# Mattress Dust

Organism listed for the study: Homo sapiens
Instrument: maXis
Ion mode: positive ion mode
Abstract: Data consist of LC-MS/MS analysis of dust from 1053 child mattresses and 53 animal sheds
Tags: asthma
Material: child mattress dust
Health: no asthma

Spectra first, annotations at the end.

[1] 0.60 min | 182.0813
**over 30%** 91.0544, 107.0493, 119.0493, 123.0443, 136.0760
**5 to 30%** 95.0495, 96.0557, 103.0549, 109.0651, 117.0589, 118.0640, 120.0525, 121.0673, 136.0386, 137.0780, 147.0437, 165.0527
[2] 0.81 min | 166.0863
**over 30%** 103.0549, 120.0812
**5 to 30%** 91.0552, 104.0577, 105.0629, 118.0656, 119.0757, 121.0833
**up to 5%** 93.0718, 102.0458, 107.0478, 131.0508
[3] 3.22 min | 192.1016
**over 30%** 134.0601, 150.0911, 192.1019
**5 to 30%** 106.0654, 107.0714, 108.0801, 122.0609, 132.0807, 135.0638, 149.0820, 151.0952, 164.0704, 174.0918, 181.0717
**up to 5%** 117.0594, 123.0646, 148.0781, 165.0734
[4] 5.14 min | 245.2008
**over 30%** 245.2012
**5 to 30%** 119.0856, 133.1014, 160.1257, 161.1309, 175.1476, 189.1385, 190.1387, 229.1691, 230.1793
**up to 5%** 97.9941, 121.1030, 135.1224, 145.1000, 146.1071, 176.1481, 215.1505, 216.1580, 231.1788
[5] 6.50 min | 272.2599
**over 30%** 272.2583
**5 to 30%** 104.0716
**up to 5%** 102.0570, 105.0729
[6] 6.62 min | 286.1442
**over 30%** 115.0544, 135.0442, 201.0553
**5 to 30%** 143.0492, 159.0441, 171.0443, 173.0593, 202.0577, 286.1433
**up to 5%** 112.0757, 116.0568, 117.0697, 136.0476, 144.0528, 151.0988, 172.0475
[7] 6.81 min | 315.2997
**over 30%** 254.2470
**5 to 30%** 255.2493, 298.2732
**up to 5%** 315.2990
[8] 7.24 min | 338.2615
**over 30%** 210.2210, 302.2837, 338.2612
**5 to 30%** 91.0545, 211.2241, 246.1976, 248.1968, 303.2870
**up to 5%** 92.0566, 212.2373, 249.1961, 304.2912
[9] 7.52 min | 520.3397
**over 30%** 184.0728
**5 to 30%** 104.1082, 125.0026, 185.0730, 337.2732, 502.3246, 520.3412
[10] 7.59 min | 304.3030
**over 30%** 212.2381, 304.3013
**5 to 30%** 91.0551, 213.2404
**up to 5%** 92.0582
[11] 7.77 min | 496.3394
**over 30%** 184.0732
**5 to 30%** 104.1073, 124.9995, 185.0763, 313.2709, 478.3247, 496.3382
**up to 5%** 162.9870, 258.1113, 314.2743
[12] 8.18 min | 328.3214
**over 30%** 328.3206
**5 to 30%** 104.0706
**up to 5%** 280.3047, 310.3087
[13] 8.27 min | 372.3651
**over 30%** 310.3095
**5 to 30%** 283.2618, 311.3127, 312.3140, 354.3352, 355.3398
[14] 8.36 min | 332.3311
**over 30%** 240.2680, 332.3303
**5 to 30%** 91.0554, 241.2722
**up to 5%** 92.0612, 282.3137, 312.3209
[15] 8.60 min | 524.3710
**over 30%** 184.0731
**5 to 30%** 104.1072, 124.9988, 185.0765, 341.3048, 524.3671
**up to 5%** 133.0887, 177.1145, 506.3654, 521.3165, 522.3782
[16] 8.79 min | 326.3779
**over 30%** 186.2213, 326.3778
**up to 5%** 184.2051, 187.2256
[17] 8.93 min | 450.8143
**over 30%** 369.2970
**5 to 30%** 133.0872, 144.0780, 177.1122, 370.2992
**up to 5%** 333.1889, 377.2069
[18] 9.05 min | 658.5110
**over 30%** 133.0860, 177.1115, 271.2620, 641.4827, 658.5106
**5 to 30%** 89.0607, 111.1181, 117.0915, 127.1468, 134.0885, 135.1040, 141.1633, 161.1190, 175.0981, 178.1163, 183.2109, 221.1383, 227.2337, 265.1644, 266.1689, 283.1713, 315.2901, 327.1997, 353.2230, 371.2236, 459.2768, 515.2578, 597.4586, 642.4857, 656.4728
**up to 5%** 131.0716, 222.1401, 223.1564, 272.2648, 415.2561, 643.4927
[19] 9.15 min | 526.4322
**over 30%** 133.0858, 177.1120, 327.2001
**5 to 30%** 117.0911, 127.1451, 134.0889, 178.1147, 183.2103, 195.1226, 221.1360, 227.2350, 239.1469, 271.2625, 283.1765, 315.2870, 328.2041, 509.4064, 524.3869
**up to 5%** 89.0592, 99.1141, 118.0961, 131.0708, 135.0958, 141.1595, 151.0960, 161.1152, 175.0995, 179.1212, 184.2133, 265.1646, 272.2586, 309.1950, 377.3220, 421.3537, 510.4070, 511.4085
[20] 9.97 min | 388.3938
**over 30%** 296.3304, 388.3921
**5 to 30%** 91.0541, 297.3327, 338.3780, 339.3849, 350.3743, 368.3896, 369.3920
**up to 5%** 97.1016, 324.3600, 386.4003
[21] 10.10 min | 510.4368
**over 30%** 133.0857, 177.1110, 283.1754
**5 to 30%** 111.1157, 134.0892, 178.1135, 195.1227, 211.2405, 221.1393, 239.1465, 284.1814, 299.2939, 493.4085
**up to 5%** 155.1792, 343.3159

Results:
1 (182.0813): Level 2: Tyrosine | C9H11NO3 | [M+H]+ | NC(Cc1ccc(O)cc1)C(=O)O. Class: Organic acids and derivatives / Carboxylic acids and derivatives.
Assigned peaks: 147.0437 = C9H7O2+ (loss of H2O + NH3); 136.0760 = C8H10NO+ tyrosine immonium; 123.0443 = C7H7O2+ (loss of C2H5NO); 119.0493 = C8H7O+ (loss of CH5NO2); 118.0640 = C8H8N+ (loss of CH2O2 + H2O); 109.0651 = C7H9O+ (piece *Cc1ccc(O)cc1); 107.0493 = C7H7O+ hydroxybenzyl; 103.0549 = C8H7+ (loss of CH5NO3); 95.0495 = C6H7O+ (piece *c1ccc(O)cc1); 91.0544 = C7H7+ benzyl/tropylium
2 (166.0863): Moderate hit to Phenylalanine, c1cccc(CC(N)C(=O)O)c1; C9H11NO2 as [M+H]+. The formula is firmer than the structure.
Assigned peaks: 120.0812 = C8H10N+ (loss of CH2O2); 118.0656 = C8H8N+ (loss of CH4O2); 107.0478 = C7H7O+ (loss of C2H5NO); 103.0549 = C8H7+ (loss of CH5NO2); 93.0718 = C7H9+ (loss of C2H3NO2); 91.0552 = C7H7+ (loss of C2H5NO2)
3 (192.1016): Ion formula C11H14NO2+; adduct and structure open. Likely class: Pyridines and derivatives. (p = 1.00).
Assigned peaks: 192.1019 = C11H14NO2+ precursor; 174.0918 = C11H12NO+ (loss of H2O); 164.0704 = C9H10NO2+ (loss of C2H4); 150.0911 = C9H12NO+ (loss of C2H2O); 134.0601 = C8H8NO+ (loss of C3H6O); 132.0807 = C9H10N+ (loss of C2H4O2); 122.0609 = C7H8NO+ (loss of C4H6O); 108.0801 = C7H10N+ (loss of C4H4O2); 106.0654 = C7H8N+ (loss of C4H6O2)
4 (245.2008): Best structure, with high confidence: Xylometazoline, Cc1cc(C(C)(C)C)cc(C)c1CC1=NCCN1 (C16H24N2, [M+H]+). Likely class: Benzene and substituted derivatives. (p = 0.99).
Possible structures for C16H24N2 [M+H]+ (probability): Xylometazoline, Cc1cc(C(C)(C)C)cc(C)c1CC1=NCCN1 (0.99); other (0.01)
Assigned peaks: 245.2012 = C16H25N2+ precursor; 229.1691 = C15H21N2+ (loss of CH4); 189.1385 = C12H17N2+ (piece *c1cc(C)c(CC2=NCCN2)c(C)c1); 175.1476 = C13H19+ (piece *Cc1c(C)cc(C(C)(C)C)cc1C); 161.1309 = C12H17+ (piece *c1c(C)cc(C(C)(C)C)cc1C); 145.1000 = C11H13+ (loss of C5H12N2); 121.1030 = C9H13+ (loss of C7H12N2); 119.0856 = C9H11+ (loss of C7H14N2)
5 (272.2599): Ion formula C16H34NO2+; adduct and structure open. (p = 1.00).
Possible structures for C16H33NO2 [M+H]+ (probability): 2-(Dodecyldimethylammonio)acetate, CCCCCCCCCCCC[N+](C)(C)CC(=O)[O-] (0.30); other (0.70)
Assigned peaks: 272.2583 = C16H34NO2+ precursor; 104.0716 = C4H10NO2+ (loss of C12H24); 102.0570 = C4H8NO2+ (loss of C12H26)
6 (286.1442): C17H19NO3, seen as [M+H]+. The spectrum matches Piperine, O=C(C=CC=Cc1ccc2c(c1)OCO2)N1CCCCC1 (MSI level 2). Belongs to Alkaloids and derivatives.
Assigned peaks: 286.1433 = C17H20NO3+ precursor; 201.0553 = C12H9O3+ (piece *C(=O)C=CC=Cc1ccc2c(c1)OCO2); 173.0593 = C11H9O2+ (piece *C=CC=Cc1ccc2c(c1)OCO2); 171.0443 = C11H7O2+ (loss of C6H13NO); 159.0441 = C10H7O2+ (loss of C7H13NO); 143.0492 = C10H7O+ (loss of C7H13NO2); 135.0442 = C8H7O2+ (loss of C9H13NO); 117.0697 = C9H9+ (loss of C8H11NO3); 115.0544 = C9H7+ (loss of C8H13NO3); 112.0757 = C6H10NO+ (piece *C(=O)N1CCCCC1)
7 (315.2997): C18H39N2O2+; most likely C18H38N2O2 as [M+H]+. No structure assigned. (p = 0.99).
Possible structures for C18H38N2O2 [M+H]+ (probability): N-[2-(2-hydroxyethylamino)ethyl]tetradecanamide, CCCCCCCCCCCCCC(=O)NCCNCCO (0.30); N-(2-aminoethyl)-N-(2-hydroxyethyl)tetradecanamide, CCCCCCCCCCCCCC(=O)N(CCN)CCO (0.07); other (0.63)
Assigned peaks: 315.2990 = C18H39N2O2+ precursor; 298.2732 = C18H36NO2+ (loss of NH3); 254.2470 = C16H32NO+ (loss of C2H7NO)
8 (338.2615): Ion formula C21H37ClN+; adduct and structure open. (p = 0.99).
Assigned peaks: 338.2612 = C21H37ClN+ precursor; 302.2837 = C21H36N+ (loss of HCl); 246.1976 = C14H29ClN+ (loss of C7H8); 210.2210 = C14H28N+ (loss of C7H9Cl); 91.0545 = C7H7+
9 (520.3397): lysophosphatidylcholine; LPC 18:2; C26H50NO7P; [M+H]+.
Assigned peaks: 520.3412 = C26H51NO7P+ precursor; 502.3246 = C26H49NO6P+ (loss of H2O); 337.2732 = C21H37O3+ (loss of C5H14NO4P); 184.0728 = C5H15NO4P+; 104.1082 = C5H14NO+
10 (304.3030): [M]+ of C21H38N: Benzododecinium, CCCCCCCCCCCC[N+](C)(C)Cc1ccccc1, or an isomer much like it. Likely class: Benzene and substituted derivatives.
Possible structures for C21H38N [M]+ (probability): Benzododecinium, CCCCCCCCCCCC[N+](C)(C)Cc1ccccc1 (0.97); other (0.03)
Assigned peaks: 304.3013 = C21H38N+ precursor; 212.2381 = C14H30N+ (loss of C7H8); 91.0551 = C7H7+
11 (496.3394): Level 3: LPC 16:0 | C24H50NO7P | [M+H]+.
Assigned peaks: 496.3382 = C24H51NO7P+ precursor; 478.3247 = C24H49NO6P+ (loss of H2O); 313.2709 = C19H37O3+ (loss of C5H14NO4P); 184.0732 = C5H15NO4P+; 124.9995 = C2H6O4P+; 104.1073 = C5H14NO+
12 (328.3214): Ion formula C20H42NO2+; adduct and structure open. (p = 0.95).
Possible structures for C20H41NO2 [M+H]+ (probability): N,N-Dimethylsphingosine, CCCCCCCCCCCCCC=CC(O)C(CO)N(C)C (0.07); carboxymethyl-hexadecyl-dimethylazanium, CCCCCCCCCCCCCCCC[N+](C)(C)CC(=O)[O-] (0.04); other (0.89)
Assigned peaks: 328.3206 = C20H42NO2+ precursor; 310.3087 = C20H40NO+ (loss of H2O); 104.0706 = C4H10NO2+
13 (372.3651): Unknown.
14 (332.3311): [M]+ of C23H42N: Benzyl-dimethyl-tetradecylammonium, CCCCCCCCCCCCCC[N+](C)(C)Cc1ccccc1, or an isomer much like it. Likely class: Benzene and substituted derivatives. (p = 0.97).
Possible structures for C23H42N [M]+ (probability): Benzyl-dimethyl-tetradecylammonium, CCCCCCCCCCCCCC[N+](C)(C)Cc1ccccc1 (0.97); other (0.03)
Assigned peaks: 332.3303 = C23H42N+ precursor; 240.2680 = C16H34N+ (loss of C7H8); 91.0554 = C7H7+
15 (524.3710): lysophosphatidylcholine; LPC 18:0; C26H54NO7P; [M+H]+.
Assigned peaks: 524.3671 = C26H55NO7P+ precursor; 506.3654 = C26H53NO6P+ (loss of H2O); 341.3048 = C21H41O3+ (loss of C5H14NO4P); 184.0731 = C5H15NO4P+; 124.9988 = C2H6O4P+; 104.1072 = C5H14NO+
16 (326.3779): [M]+ of C22H48N: Didecyl-dimethylammonium, CCCCCCCCCC[N+](C)(C)CCCCCCCCCC, or an isomer much like it. Likely class: Organonitrogen compounds. (p = 0.96).
Possible structures for C22H48N [M]+ (probability): Didecyl-dimethylammonium, CCCCCCCCCC[N+](C)(C)CCCCCCCCCC (0.96); other (0.04)
Assigned peaks: 326.3778 = C22H48N+ precursor; 186.2213 = C12H28N+ (loss of C10H20); 184.2051 = C12H26N+ (loss of C10H22)
17 (450.8143): Unknown.
18 (658.5110): Ion formula C33H72NO11+; adduct and structure open. Likely class: Organooxygen compounds.
Assigned peaks: 658.5106 = C33H72NO11+ precursor; 642.4857 = C32H68NO11+ (loss of CH4); 641.4827 = C33H69O11+ (loss of NH3); 597.4586 = C31H65O10+ (loss of C2H7NO); 459.2768 = C20H43O11+ (loss of C13H29N); 415.2561 = C18H39O10+; 315.2901 = C19H39O3+; 283.1713 = C19H23O2+; 271.2620 = C17H35O2+; 265.1644 = C12H25O6+; 223.1564 = C10H23O5+; 221.1383 = C10H21O5+; 183.2109 = C13H27+; 177.1115 = C8H17O4+; 175.0981 = C8H15O4+; 161.1190 = C8H17O3+; 141.1633 = C10H21+; 131.0716 = C6H11O3+; 127.1468 = C9H19+; 117.0915 = C6H13O2+; 111.1181 = C8H15+; 89.0607 = C4H9O2+
19 (526.4322): C27H60NO8+; most likely C27H56O8 as [M+NH4]+. No structure assigned. Likely class: Organooxygen compounds. (p = 0.99).
Possible structures for C27H56O8 [M+NH4]+ (probability): CCCCCCCCCCCCCOCCOCCOCCOCCOCCOCCOCCO (0.23); CC(C)CCCCCCCCCCOCCOCCOCCOCCOCCOCCOCCO (0.15); other (0.62)
Assigned peaks: 509.4064 = C27H57O8+ (loss of NH3); 327.2001 = C14H31O8+ (loss of C13H29N); 283.1765 = C12H27O7+; 271.2625 = C17H35O2+; 239.1469 = C10H23O6+; 227.2350 = C15H31O+; 195.1226 = C8H19O5+; 183.2103 = C13H27+; 117.0911 = C6H13O2+
20 (388.3938): [M]+ of C27H50N: N-Benzyldimethylstearyl ammonium, CCCCCCCCCCCCCCCCCC[N+](C)(C)Cc1ccccc1, or an isomer much like it. Likely class: Benzene and substituted derivatives. (p = 0.99).
Possible structures for C27H50N [M]+ (probability): N-Benzyldimethylstearyl ammonium, CCCCCCCCCCCCCCCCCC[N+](C)(C)Cc1ccccc1 (0.99); other (0.01)
Assigned peaks: 388.3921 = C27H50N+ precursor; 338.3780 = C23H48N+ (loss of C4H2); 324.3600 = C22H46N+ (loss of C5H4); 296.3304 = C20H42N+ (loss of C7H8); 97.1016 = C7H13+; 91.0541 = C7H7+
21 (510.4368): C27H60NO7+; most likely C27H56O7 as [M+NH4]+. No structure assigned. Likely class: Organooxygen compounds.
Possible structures for C27H56O7 [M+NH4]+ (probability): CCCCCCCCCCCCCCCOCCOCCOCCOCCOCCOCCO (0.45); other (0.55)
Assigned peaks: 493.4085 = C27H57O7+ (loss of NH3); 283.1754 = C12H27O7+; 239.1465 = C10H23O6+; 211.2405 = C15H31+; 195.1227 = C8H19O5+; 155.1792 = C11H23+; 111.1157 = C8H15+
